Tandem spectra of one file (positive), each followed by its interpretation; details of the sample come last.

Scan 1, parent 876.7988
81.0693, 100 C6H9+; 95.0849, 93 C7H11+; 67.0538, 74 C5H7+; 577.5170, 64 C37H69O4+; 69.0694, 59 C5H9+; 83.0850, 53 C6H11+; 109.1005, 49 C8H13+; 57.0695, 46 C4H9+; 55.0539, 43 C4H7+; 97.1005, 36 C7H13+; 121.1004, 36 C9H13+; 71.0851, 33 C5H11+; 93.0692, 30 C7H9+; 603.5326, 29 C39H71O4+; 135.1162, 27 C10H15+; 79.0537, 26 C6H7+; 123.1161, 25 C9H15+; 184.0727, 24; 596.4707, 22; 85.1006, 21 C6H13+; 107.0848, 20 C8H11+; 265.2512, 18 C18H33O+; 149.1318, 15 C11H17+; 574.4920, 14 C37H66O4+•; 622.4871, 14; 111.1161, 13 C8H15+; 598.4866, 12; 576.5037, 11; 594.4554, 10; 82.0728, 10; 91.0535, 10 C7H7+; 137.1318, 10 C10H17+; 274.1201, 9; 573.4875, 8; 163.1472, 8 C12H19+; 119.0855, 8 C9H11+
Result: Lipid: TG 52:2 (C55H102O6, [M+NH4]+). RT = 889 s

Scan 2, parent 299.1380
299.1381, 100 precursor; 271.1430, 29 C16H19N2O2+ loss of CO; 57.0694, 23 C4H9+; 225.1010, 17 C14H13N2O+ loss of C3H6O2; 212.1301, 14 C14H16N2+•; 239.1167, 13 C15H15N2O+ loss of C2H4O2; 240.1245, 11 C15H16N2O+•; 71.0849, 10 C5H11+; 211.1218, 10 C14H15N2+ loss of C3H4O3; 69.0693, 9 C5H9+; 55.0538, 8 C4H7+; 284.1150, 8; 95.0848, 7 C7H11+; 257.1278, 7 C15H17N2O2+ loss of C2H2O; 83.0849, 6 C6H11+; 81.0691, 6 C6H9+; 103.0743, 5 C5H11O2+; 197.1064, 5 C13H13N2+; 285.0087, 5; 93.0693, 4 C7H9+; 85.1005, 4 C6H13+; 198.1135, 4 C13H14N2+•; 226.1084, 4 C14H14N2O+•; 268.9780, 3; 254.1163, 3 C16H16NO2+ loss of CH3NO; 67.0539, 3 C5H7+; 211.0859, 3 C13H11N2O+ loss of C4H8O2; 120.0798, 3 C8H10N+; 97.1005, 3 C7H13+; 255.1132, 3; 282.9939, 3; 224.0942, 3; 229.1323, 3 C14H17N2O+ loss of C3H2O2; 109.1007, 3 C8H13+; 79.0536, 3 C6H7+; 117.0905, 3 C6H13O2+
Result: C17H19N2O3+; most likely C17H18N2O3 as [M+H]+. No structure assigned. RT = 892 s

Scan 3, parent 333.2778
93.0692, 100 C7H9+; 121.1004, 100 C9H13+; 81.0693, 90 C6H9+; 67.0537, 79 C5H7+; 95.0849, 75 C7H11+; 122.1038, 67; 107.0848, 65 C8H11+; 119.0848, 63 C9H11+; 288.2393, 58; 133.1004, 57 C10H13+; 246.2288, 57; 79.0536, 50 C6H7+; 270.2289, 48; 204.1821, 47; 94.0726, 46; 69.0694, 45 C5H9+; 134.1038, 44; 148.1194, 41; 120.0881, 40; 147.1160, 40 C11H15+; 135.1161, 39 C10H15+; 105.0692, 38 C8H9+; 108.0882, 38; 91.0536, 36 C7H7+; 96.0882, 34; 55.0539, 33 C4H7+; 162.1351, 33; 109.1005, 31 C8H13+; 82.0726, 30; 136.1194, 30; 83.0849, 29 C6H11+; 161.1317, 28 C12H17+; 57.0695, 26 C4H9+; 178.1663, 25; 176.1508, 24; 106.0726, 23
Result: Ion formula C22H37O2+; adduct and structure open. RT = 893 s

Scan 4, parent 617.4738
617.4736, 100 precursor; 337.2338, 51 C18H34NaO4+; 339.2494, 11 C18H36NaO4+; 81.0692, 10 C6H9+; 95.0848, 10 C7H11+; 199.0205, 8 C6H8NaO6+; 67.0538, 7 C5H7+; 69.0693, 7 C5H9+; 319.2238, 6 C20H31O3+; 109.1003, 5 C8H13+; 55.0538, 5 C4H7+; 71.0849, 5 C5H11+; 83.0847, 4 C6H11+; 57.0694, 4 C4H9+; 93.0692, 4 C7H9+; 85.1004, 4 C6H13+; 97.1008, 3 C7H13+; 123.1163, 3 C9H15+; 200.0236, 3; 121.1011, 3 C9H13+; 335.2178, 3 C18H32NaO4+; 119.0849, 3 C9H11+; 149.1321, 3 C11H17+; 107.0850, 3 C8H11+; 337.2797, 3; 321.2382, 3 C18H34NaO3+; 105.0694, 2 C8H9+; 133.1005, 2 C10H13+; 135.1162, 2 C10H15+; 201.0256, 2; 261.2194, 2; 79.0535, 2; 299.1364, 2; 277.2157, 2; 163.1478, 2; 145.0996, 1
Result: Ion formula C36H66NaO6+; adduct and structure open. This ion alone may not settle the call. RT = 893 s

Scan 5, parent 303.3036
135.1164, 100 C10H15+; 121.1008, 97 C9H13+; 303.3037, 95 precursor; 81.0696, 89 C6H9+; 95.0851, 86 C7H11+; 93.0695, 81 C7H9+; 107.0851, 65 C8H11+; 67.0540, 58 C5H7+; 149.1320, 57 C11H17+; 109.1008, 44 C8H13+; 79.0539, 40 C6H7+; 69.0696, 35 C5H9+; 55.0541, 28 C4H7+; 163.1476, 27 C12H19+; 83.0852, 26 C6H11+; 57.0697, 23 C4H9+; 123.1164, 19 C9H15+; 97.1008, 18 C7H13+; 177.1633, 13 C13H21+; 71.0853, 11 C5H11+; 191.1789, 9 C14H23+; 137.1320, 7 C10H17+; 111.1165, 6 C8H15+; 247.2413, 6 C18H31+ loss of C4H8; 85.1009, 6 C6H13+; 91.0540, 5 C7H7+; 219.2102, 5 C16H27+ loss of C6H12; 205.1944, 5 C15H25+ loss of C7H14; 233.2258, 5 C17H29+ loss of C5H10; 151.1478, 4; 221.2254, 4; 261.2567, 3; 207.2101, 3; 105.0694, 3; 165.1636, 2
Result: Ion formula C22H39+; adduct and structure open. May be an in-source fragment. RT = 896 s

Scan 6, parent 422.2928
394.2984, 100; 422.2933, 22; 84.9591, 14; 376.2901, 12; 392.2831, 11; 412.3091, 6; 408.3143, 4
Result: No confident match or formula. RT = 896 s

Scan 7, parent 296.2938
69.0693, 100 C5H9+; 57.0694, 81 C4H9+; 83.0848, 76 C6H11+; 97.1004, 57 C7H13+; 296.2937, 55 precursor; 55.0538, 54 C4H7+; 71.0850, 41 C5H11+; 95.0848, 32 C7H11+; 81.0692, 31 C6H9+; 111.1160, 24 C8H15+; 109.1004, 22 C8H13+; 114.0905, 21 C6H12NO+; 135.1159, 21 C10H15+; 100.0750, 20 C5H10NO+; 121.1003, 19 C9H13+; 67.0537, 18 C5H7+; 283.0296, 18; 97.0640, 17 C6H9O+; 85.1005, 17 C6H13+; 111.0797, 17 C7H11O+; 149.1315, 17 C11H17+; 261.2568, 17 C19H33+ loss of H2O + NH3; 93.0692, 15 C7H9+; 86.0593, 14 C4H8NO+; 279.2672, 14 C19H35O+ loss of NH3; 107.0847, 13 C8H11+; 58.0647, 12; 128.1062, 12 C7H14NO+; 125.0952, 11 C8H13O+; 163.1470, 11; 72.0802, 9 C4H10N+; 123.1160, 9 C9H15+; 139.1109, 8 C9H15O+; 142.1219, 7 C8H16NO+; 79.0535, 7 C6H7+; 254.2831, 7 C17H36N+ loss of C2H2O
Result: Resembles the [M+H]+ spectrum of FA 18:1 amide (m/z 282.2791); the precursor differs by +CH2. Formula C19H37NO, [M+H]+. Most simply one more CH2 (methylated form or homolog), position undetermined. RT = 897 s

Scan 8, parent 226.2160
69.0694, 100 C5H9+; 55.0539, 66 C4H7+; 57.0695, 58 C4H9+; 83.0850, 55 C6H11+; 226.2158, 47 precursor; 97.1005, 36 C7H13+; 95.0849, 27 C7H11+; 71.0851, 25 C5H11+; 81.0693, 20 C6H9+; 100.0751, 19 C5H10NO+; 111.1162, 17 C8H15+; 191.1788, 17 C14H23+ loss of H2O + NH3; 135.1161, 16; 121.1005, 16 C9H13+; 109.1004, 16 C8H13+; 93.0693, 15 C7H9+; 86.0595, 14; 97.0642, 14 C6H9O+; 114.0907, 14 C6H12NO+; 111.0798, 13 C7H11O+; 107.0848, 12 C8H11+; 209.1892, 12 C14H25O+ loss of NH3; 67.0538, 11 C5H7+; 79.0538, 10 C6H7+; 134.0956, 9; 125.0953, 8 C8H13O+; 139.1113, 7 C9H15O+ loss of C5H13N; 149.1317, 7 C11H17+ loss of C3H11NO; 72.0802, 6 C4H10N+; 83.0486, 6 C5H7O+; 55.0176, 6; 85.1006, 6 C6H13+; 128.1063, 6; 198.9667, 6; 72.0440, 5; 58.0647, 4 C3H8N+
Result: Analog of FA 14:1; mass difference -0.9840, +HN -O. Ion C14H28NO+, neutral C14H27NO. Probably O replaced by NH (such as acid to amide); the site is not known. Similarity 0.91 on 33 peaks. RT = 898 s

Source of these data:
Organism: Homo sapiens
Mass spectrometer: Orbitrap Fusion Lumos
Preparation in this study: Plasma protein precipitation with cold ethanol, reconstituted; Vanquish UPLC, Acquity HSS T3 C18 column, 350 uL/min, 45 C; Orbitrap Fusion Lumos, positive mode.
Material: plasma (NIST SRM 1950)
Method: C18 HSS T3, positive mode
Extract: cold ethanol protein precipitation
Title: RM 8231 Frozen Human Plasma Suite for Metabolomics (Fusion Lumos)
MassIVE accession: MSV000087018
